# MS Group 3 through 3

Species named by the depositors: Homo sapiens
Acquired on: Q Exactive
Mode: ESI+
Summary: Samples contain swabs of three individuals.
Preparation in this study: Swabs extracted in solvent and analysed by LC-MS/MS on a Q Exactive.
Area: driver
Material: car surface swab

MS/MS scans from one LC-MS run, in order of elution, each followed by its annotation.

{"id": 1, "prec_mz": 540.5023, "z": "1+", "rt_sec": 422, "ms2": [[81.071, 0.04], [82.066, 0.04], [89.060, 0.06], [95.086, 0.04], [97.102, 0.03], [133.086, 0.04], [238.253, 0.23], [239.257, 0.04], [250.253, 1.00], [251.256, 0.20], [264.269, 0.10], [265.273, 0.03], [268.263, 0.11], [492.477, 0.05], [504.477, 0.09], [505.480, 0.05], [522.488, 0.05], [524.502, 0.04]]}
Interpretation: Composition C33H66NO4+; not identified further. Estimated probability 1.00.

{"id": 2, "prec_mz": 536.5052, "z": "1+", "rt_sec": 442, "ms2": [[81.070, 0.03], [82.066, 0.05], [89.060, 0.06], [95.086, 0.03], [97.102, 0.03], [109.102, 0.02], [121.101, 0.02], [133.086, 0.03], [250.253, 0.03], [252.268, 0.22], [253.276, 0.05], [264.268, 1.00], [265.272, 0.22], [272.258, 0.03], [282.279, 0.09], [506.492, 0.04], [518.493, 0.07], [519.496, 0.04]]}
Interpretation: Fragments are those of a ceramide. Mass fits Cer 18:1;O2/16:1, C34H65NO3, as [M+H]+. Double-bond positions are not determined.

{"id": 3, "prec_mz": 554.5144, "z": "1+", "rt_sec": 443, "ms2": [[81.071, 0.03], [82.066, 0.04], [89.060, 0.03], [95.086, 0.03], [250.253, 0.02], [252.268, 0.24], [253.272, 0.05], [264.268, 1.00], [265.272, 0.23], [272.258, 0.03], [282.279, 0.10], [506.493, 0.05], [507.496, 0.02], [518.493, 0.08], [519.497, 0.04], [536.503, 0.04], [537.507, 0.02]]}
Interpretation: Ion C34H68NO4+, likely [M+H]+ of C34H67NO4; structure open. Estimated probability 0.98.

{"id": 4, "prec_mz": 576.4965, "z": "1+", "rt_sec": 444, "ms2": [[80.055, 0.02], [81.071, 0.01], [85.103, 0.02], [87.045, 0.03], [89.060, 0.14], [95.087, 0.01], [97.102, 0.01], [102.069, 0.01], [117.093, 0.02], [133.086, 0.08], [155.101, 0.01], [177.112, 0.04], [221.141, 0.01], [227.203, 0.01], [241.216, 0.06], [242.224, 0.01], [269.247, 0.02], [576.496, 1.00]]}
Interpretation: Lipid Cer 34:1;O3 (C34H67NO4, [M+Na]+); chains and positions are not fixed. This ion alone may not settle the call. Estimated probability 0.92.
